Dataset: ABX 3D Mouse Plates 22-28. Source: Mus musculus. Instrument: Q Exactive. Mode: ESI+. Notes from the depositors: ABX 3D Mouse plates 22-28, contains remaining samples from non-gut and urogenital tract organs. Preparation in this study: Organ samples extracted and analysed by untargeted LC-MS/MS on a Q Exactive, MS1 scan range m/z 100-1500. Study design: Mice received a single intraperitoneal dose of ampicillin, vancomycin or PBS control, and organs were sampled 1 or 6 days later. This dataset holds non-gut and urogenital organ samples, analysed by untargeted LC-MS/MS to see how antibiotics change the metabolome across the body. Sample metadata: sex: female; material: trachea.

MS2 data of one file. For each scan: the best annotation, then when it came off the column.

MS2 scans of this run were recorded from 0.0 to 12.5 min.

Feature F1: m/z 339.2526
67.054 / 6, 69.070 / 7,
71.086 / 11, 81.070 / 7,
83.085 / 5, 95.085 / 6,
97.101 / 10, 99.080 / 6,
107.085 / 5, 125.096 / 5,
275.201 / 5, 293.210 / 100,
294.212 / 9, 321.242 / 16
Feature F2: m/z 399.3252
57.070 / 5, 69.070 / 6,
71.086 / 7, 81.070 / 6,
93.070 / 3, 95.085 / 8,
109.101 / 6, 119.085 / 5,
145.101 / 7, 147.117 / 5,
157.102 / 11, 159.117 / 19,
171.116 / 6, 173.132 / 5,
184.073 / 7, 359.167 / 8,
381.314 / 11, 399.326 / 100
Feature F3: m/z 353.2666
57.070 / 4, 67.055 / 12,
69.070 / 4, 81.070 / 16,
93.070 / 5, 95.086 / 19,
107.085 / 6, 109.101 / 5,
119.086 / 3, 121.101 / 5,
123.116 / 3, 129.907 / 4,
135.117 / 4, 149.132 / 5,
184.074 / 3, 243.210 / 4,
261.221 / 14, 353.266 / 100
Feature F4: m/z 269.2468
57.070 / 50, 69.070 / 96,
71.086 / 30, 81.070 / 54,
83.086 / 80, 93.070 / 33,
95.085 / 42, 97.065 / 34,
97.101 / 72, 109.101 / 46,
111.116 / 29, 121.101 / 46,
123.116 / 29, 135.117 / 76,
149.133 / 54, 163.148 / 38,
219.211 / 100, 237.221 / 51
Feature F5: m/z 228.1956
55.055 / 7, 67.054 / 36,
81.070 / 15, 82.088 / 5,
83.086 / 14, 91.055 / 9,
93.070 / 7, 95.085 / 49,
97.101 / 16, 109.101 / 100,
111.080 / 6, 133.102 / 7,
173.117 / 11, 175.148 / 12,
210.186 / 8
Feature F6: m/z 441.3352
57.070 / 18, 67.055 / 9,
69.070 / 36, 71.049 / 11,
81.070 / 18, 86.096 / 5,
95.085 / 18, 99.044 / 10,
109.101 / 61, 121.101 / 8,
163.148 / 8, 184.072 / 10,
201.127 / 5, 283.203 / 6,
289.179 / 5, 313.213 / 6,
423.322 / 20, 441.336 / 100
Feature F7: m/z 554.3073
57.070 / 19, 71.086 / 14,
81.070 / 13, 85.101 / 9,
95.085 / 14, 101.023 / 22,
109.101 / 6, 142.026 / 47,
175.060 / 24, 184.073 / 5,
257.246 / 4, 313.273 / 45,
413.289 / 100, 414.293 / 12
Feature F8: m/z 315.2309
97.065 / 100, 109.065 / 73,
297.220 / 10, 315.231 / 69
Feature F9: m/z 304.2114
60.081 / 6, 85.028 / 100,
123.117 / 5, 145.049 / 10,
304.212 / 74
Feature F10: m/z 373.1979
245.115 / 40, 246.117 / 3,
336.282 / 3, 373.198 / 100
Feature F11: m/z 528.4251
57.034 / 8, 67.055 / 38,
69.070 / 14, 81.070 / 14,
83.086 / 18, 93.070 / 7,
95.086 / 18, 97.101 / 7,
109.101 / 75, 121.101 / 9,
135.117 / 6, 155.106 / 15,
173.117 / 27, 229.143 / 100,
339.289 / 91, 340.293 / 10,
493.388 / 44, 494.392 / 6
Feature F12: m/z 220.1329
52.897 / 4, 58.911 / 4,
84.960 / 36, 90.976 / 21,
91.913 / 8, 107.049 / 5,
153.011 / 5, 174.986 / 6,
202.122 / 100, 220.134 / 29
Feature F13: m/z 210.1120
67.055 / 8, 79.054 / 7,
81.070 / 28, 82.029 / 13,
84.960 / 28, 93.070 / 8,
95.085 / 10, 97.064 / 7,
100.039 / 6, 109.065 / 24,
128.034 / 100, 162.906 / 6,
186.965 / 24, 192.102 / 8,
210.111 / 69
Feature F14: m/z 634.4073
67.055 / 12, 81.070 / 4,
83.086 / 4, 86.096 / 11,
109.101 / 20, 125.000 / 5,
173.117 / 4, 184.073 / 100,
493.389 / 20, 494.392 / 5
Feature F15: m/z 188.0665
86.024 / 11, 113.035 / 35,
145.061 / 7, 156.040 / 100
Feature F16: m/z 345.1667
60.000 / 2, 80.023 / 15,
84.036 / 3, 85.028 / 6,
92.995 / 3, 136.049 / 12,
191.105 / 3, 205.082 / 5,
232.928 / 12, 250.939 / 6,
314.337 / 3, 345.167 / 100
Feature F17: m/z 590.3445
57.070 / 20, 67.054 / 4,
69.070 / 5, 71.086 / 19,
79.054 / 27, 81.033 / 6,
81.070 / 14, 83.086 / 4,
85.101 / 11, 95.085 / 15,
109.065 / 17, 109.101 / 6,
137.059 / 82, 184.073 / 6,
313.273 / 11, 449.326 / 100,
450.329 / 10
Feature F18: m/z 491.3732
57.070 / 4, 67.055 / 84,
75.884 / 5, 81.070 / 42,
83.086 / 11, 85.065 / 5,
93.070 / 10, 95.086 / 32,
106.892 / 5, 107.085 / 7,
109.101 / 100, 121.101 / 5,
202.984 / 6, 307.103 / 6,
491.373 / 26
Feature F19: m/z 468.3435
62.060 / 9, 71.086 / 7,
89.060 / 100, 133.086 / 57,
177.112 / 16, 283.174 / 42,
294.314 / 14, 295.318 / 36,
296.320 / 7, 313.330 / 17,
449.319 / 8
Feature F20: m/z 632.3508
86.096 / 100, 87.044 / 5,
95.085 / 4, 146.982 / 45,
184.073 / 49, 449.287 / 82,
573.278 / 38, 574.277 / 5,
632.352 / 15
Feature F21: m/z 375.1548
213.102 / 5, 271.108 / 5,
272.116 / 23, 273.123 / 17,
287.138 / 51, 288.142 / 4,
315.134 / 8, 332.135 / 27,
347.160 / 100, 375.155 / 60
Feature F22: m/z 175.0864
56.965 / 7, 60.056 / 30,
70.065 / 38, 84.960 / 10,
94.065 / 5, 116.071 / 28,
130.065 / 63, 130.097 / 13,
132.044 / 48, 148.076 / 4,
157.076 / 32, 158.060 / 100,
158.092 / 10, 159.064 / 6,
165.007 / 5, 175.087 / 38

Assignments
F1 (339.2526): Ion formula C20H35O4+; adduct and structure open. Elutes at 7.2 min.
Annotated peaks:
67.054 C5H7+
69.070 C5H9+
71.086 C5H11+
81.070 C6H9+
83.085 C6H11+
95.085 C7H11+
97.101 C7H13+
99.080 C6H11O+
107.085 C8H11+
125.096 C8H13O+
275.201 C18H27O2+ loss of C2H8O2
293.210 C18H29O3+ loss of C2H6O
321.242 C20H33O3+ loss of H2O
F2 (399.3252): The ion is best explained as C27H43O2+. Elutes at 7.8 min.
Annotated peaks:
57.070 C4H9+
69.070 C5H9+
71.086 C5H11+
81.070 C6H9+
93.070 C7H9+
95.085 C7H11+
109.101 C8H13+
119.085 C9H11+
145.101 C11H13+
147.117 C11H15+
157.102 C12H13+
159.117 C12H15+
171.116 C13H15+
173.132 C13H17+
381.314 C27H41O+ loss of H2O
399.326 C27H43O2+ (precursor)
F3 (353.2666): [M+H]+ of C21H36O4. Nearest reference: MG 18:3; the fit is partial. Elutes at 6.9 min.
Annotated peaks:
57.070 C4H9+
67.055 C5H7+
69.070 C5H9+
81.070 C6H9+
93.070 C7H9+
95.086 C7H11+
107.085 C8H11+
109.101 C8H13+
119.086 C9H11+
121.101 C9H13+
123.116 C9H15+
135.117 C10H15+
149.132 C11H17+
243.210 C18H27+ loss of C3H10O4
261.221 C18H29O+ loss of C3H8O3
353.266 C21H37O4+ (precursor)
F4 (269.2468): Ion formula C17H33O2+; adduct and structure open. Class: Fatty Acyls. Estimated probability 1.00. Elutes at 7.3 min.
Chance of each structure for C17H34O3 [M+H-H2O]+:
methyl 7-hydroxyhexadecanoate, CCCCCCCCCC(O)CCCCCC(=O)OC (7%)
methyl 10-hydroxyhexadecanoate, CCCCCCC(O)CCCCCCCCC(=O)OC (7%)
methyl 8-hydroxyhexadecanoate, CCCCCCCCC(O)CCCCCCC(=O)OC (6%)
methyl 6-hydroxyhexadecanoate, CCCCCCCCCCC(O)CCCCC(=O)OC (5%)
methyl 9-hydroxyhexadecanoate, CCCCCCCC(O)CCCCCCCC(=O)OC (3%)
none of these (72%)
Annotated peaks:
57.070 C4H9+
69.070 C5H9+
71.086 C5H11+ loss of C12H22O2
81.070 C6H9+ loss of C11H24O2
83.086 C6H11+ loss of C11H22O2
93.070 C7H9+ loss of C10H24O2
95.085 C7H11+ loss of C10H22O2
97.065 C6H9O+ loss of C11H24O
97.101 C7H13+ loss of C10H20O2
109.101 C8H13+ loss of C9H20O2
111.116 C8H15+ loss of C9H18O2
121.101 C9H13+ loss of C8H20O2
123.116 C9H15+ loss of C8H18O2
135.117 C10H15+ loss of C7H18O2
219.211 C16H27+ loss of CH6O2
237.221 C16H29O+ loss of CH4O
F5 (228.1956): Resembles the [M+H]+ spectrum of gabapentin (NCC1(CC(=O)O)CCCCC1, m/z 172.1332); the precursor differs by +C4H8. Ion C13H26NO2+, neutral C13H25NO2. Treat the relationship as a lead only. Elutes at 4.7 min.
Annotated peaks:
55.055 C4H7+ loss of C9H19NO2
67.054 C5H7+ loss of C8H19NO2
81.070 C6H9+ loss of C7H17NO2
83.086 C6H11+ loss of C7H15NO2
91.055 C7H7+ loss of C6H19NO2
93.070 C7H9+ loss of C6H17NO2
95.085 C7H11+ loss of C6H15NO2
109.101 C8H13+ loss of C5H13NO2
111.080 C7H11O+ loss of C6H15NO
175.148 C13H19+ loss of 2 H2O + NH3
210.186 C13H24NO+ loss of H2O
F6 (441.3352): Ion formula C29H45O3+; adduct and structure open. Class: Prenol lipids. Estimated probability 0.91. Elutes at 7.1 min.
Chance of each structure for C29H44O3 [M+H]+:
Vatiquinone, CC(C)=CCCC(C)=CCCC(C)=CCCC(C)(O)CCC1=C(C)C(=O)C(C)=C(C)C1=O (33%)
CC(C)=CCCC(C)C1CCC2(C)C3CCC4C(=O)COC(=O)CCC45CC35CCC12C (3%)
none of these (64%)
Annotated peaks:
57.070 C4H9+
67.055 C5H7+
69.070 C5H9+
71.049 C4H7O+
81.070 C6H9+
95.085 C7H11+
99.044 C5H7O2+
109.101 C8H13+
121.101 C9H13+
163.148 C12H19+
201.127 C14H17O+
289.179 C18H25O3+ loss of C11H20
441.336 C29H45O3+ (precursor)
F7 (554.3073): Ion formula C25H49NO10P+; adduct and structure open. Class: Glycerophospholipids. Estimated probability 1.00. Elutes at 6.4 min.
Annotated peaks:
57.070 C4H9+
71.086 C5H11+
81.070 C6H9+
85.101 C6H13+
95.085 C7H11+
101.023 C4H5O3+
109.101 C8H13+
142.026 C2H9NO4P+
175.060 C7H11O5+
184.073 C5H15NO4P+
313.273 C19H37O3+
413.289 C23H41O6+ loss of C2H8NO4P
F8 (315.2309): C21H30O2, seen as [M+H]+. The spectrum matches progesterone, CC(=O)C1CCC2C3CCC4=CC(=O)CCC4(C)C3CCC12C (MSI level 2). Alternative with the same formula: CC(=O)C1CCC2C3CC=C4CC(=O)CCC4(C)C3CCC12C. Compound class: Steroids and steroid derivatives. Elutes at 5.9 min.
Annotated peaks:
97.065 C6H9O+
109.065 C7H9O+
297.220 C21H29O+ loss of H2O
315.231 C21H31O2+ (precursor)
F9 (304.2114): Ion formula C15H30NO5+; adduct and structure open. Class: Fatty Acyls. Elutes at 2.9 min.
Annotated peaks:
60.081 C3H10N+
85.028 C4H5O2+
123.117 C9H15+ loss of C6H15NO5
145.049 C6H9O4+ loss of C9H21NO
304.212 C15H30NO5+ (precursor)
F10 (373.1979): Ion formula C20H30NaO5+; adduct and structure open. Estimated probability 0.90. Elutes at 5.4 min.
Chance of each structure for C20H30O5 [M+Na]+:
O=C1OC(CO)(COC(=O)C2CCCCC2)CC1=CC1CCCCC1 (12%)
none of these (88%)
Annotated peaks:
245.115 C13H18NaO3+ loss of C7H12O2
373.198 C20H30NaO5+ (precursor)
F11 (528.4251): C30H58NO6+; most likely C30H54O6 as [M+NH4]+. No structure assigned. Estimated probability 0.98. Elutes at 9.0 min.
Annotated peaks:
57.034 C3H5O+
67.055 C5H7+
69.070 C5H9+
81.070 C6H9+
83.086 C6H11+
93.070 C7H9+
95.086 C7H11+
97.101 C7H13+
109.101 C8H13+
121.101 C9H13+
135.117 C10H15+
155.106 C9H15O2+
173.117 C9H17O3+
229.143 C12H21O4+
339.289 C21H39O3+ loss of C9H19NO3
493.388 C30H53O5+ loss of H2O + NH3
F12 (220.1329): Ion formula C13H18NO2+; adduct and structure open. Elutes at 4.1 min.
Annotated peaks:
107.049 C7H7O+ loss of C6H11NO
202.122 C13H16NO+ loss of H2O
220.134 C13H18NO2+ (precursor)
F13 (210.1120): Ion formula C11H16NO3+; adduct and structure open. Class: Carboxylic acids and derivatives. Elutes at 3.7 min.
Annotated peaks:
67.055 C5H7+ loss of C6H9NO3
79.054 C6H7+ loss of C5H9NO3
81.070 C6H9+ loss of C5H7NO3
82.029 C4H4NO+ loss of C7H12O2
93.070 C7H9+ loss of C4H7NO3
95.085 C7H11+ loss of C4H5NO3
97.064 C6H9O+ loss of C5H7NO2
100.039 C4H6NO2+ loss of C7H10O
109.065 C7H9O+ loss of C4H7NO2
128.034 C5H6NO3+ loss of C6H10
192.102 C11H14NO2+ loss of H2O
210.111 C11H16NO3+ (precursor)
F14 (634.4073): Ion formula C32H61NO9P+; adduct and structure open. Class: Glycerophospholipids. Elutes at 7.3 min.
Annotated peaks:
67.055 C5H7+
81.070 C6H9+
83.086 C6H11+
86.096 C5H12N+
109.101 C8H13+
125.000 C2H6O4P+
173.117 C9H17O3+
184.073 C5H15NO4P+
493.389 C30H53O5+ loss of C2H8NO4P
F15 (188.0665): C6H10N3O4+; most likely C6H9N3O4 as [M+H]+. No structure assigned. Estimated probability 0.92. Elutes at 0.4 min.
Chance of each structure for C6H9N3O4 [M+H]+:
COCCn1c(=O)[nH]c(=O)[nH]c1=O (in silico) (17%)
none of these (83%)
Annotated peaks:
86.024 C3H4NO2+ loss of C3H6N2O2
113.035 C4H5N2O2+ loss of C2H5NO2
145.061 C5H9N2O3+ loss of HNCO
156.040 C5H6N3O3+ loss of CH4O
F16 (345.1667): C18H26NaO5+; most likely C18H26O5 as [M+Na]+. No structure assigned. Estimated probability 0.91. Elutes at 5.5 min.
Annotated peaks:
85.028 C4H5O2+
92.995 C3H2NaO2+
191.105 C10H16NaO2+ loss of C8H10O3
345.167 C18H26NaO5+ (precursor)
F17 (590.3445): Ion formula C29H53NO9P+; adduct and structure open. Class: Glycerophospholipids. Estimated probability 0.98. Elutes at 6.5 min.
Annotated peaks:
57.070 C4H9+
67.054 C5H7+
69.070 C5H9+
71.086 C5H11+
79.054 C6H7+
81.033 C5H5O+
81.070 C6H9+
83.086 C6H11+
85.101 C6H13+
95.085 C7H11+
109.065 C7H9O+
109.101 C8H13+
137.059 C8H9O2+
184.073 C5H15NO4P+
313.273 C19H37O3+
449.326 C27H45O5+ loss of C2H8NO4P
F18 (491.3732): Ion formula C30H51O5+; adduct and structure open. Elutes at 8.6 min.
Annotated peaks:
57.070 C4H9+
67.055 C5H7+
81.070 C6H9+
83.086 C6H11+
85.065 C5H9O+
93.070 C7H9+
95.086 C7H11+
107.085 C8H11+
109.101 C8H13+
121.101 C9H13+
491.373 C30H51O5+ (precursor)
F19 (468.3435): Ion formula C23H51NO6P+; adduct and structure open. Class: Glycerophospholipids. Elutes at 7.0 min.
Annotated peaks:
62.060 C2H8NO+
71.086 C5H11+
F20 (632.3508): Level 3: C29H56NO10P | [M+Na]+ | PC 21:1;O2 or isomer. Elutes at 6.4 min.
Annotated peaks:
86.096 C5H12N+
87.044 C4H7O2+
95.085 C7H11+
146.982 C2H5NaO4P+
449.287 C24H42NaO6+ loss of C5H14NO4P
573.278 C26H47NaO10P+ loss of C3H9N
574.277 C25H46NNaO10P+ loss of C4H10
632.352 C29H56NNaO10P+ (precursor)
F21 (375.1548): C19H23N2O6+; most likely C19H22N2O6 as [M+H]+. No structure assigned. Elutes at 4.6 min.
Chance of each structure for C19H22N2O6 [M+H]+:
Cc1c(C=O)[nH]c(Cc2[nH]c(C=O)c(C)c2CCC(=O)O)c1CCC(=O)O (27%)
COC(=O)CCc1c(C=O)[nH]c(C=C2NC(=O)C(CCC(=O)O)=C2C)c1C (in silico) (4%)
COC(=O)CCc1c(C=C2NC(=O)C(C)=C2CCC(=O)O)[nH]c(C=O)c1C (in silico) (3%)
none of these (66%)
Annotated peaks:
213.102 C13H13N2O+ loss of C6H10O5
271.108 C15H15N2O3+ loss of C4H8O3
272.116 C15H16N2O3+•
273.123 C15H17N2O3+ loss of C4H6O3
287.138 C16H19N2O3+ loss of C3H4O3
315.134 C17H19N2O4+ loss of C2H4O2
332.135 C17H20N2O5+•
347.160 C18H23N2O5+ loss of CO
375.155 C19H23N2O6+ (precursor)
F22 (175.0864): Ion formula C10H11N2O+; adduct and structure open. May be an in-source fragment. Estimated probability 0.99. Elutes at 0.4 min.
Annotated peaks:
70.065 C4H8N+ loss of C6H3NO
94.065 C6H8N+ loss of C4H3NO
130.065 C9H8N+ loss of CH3NO
132.044 C8H6NO+ loss of C2H5N
148.076 C9H10NO+ loss of HCN
157.076 C10H9N2+ loss of H2O
158.060 C10H8NO+ loss of NH3
175.087 C10H11N2O+ (precursor)
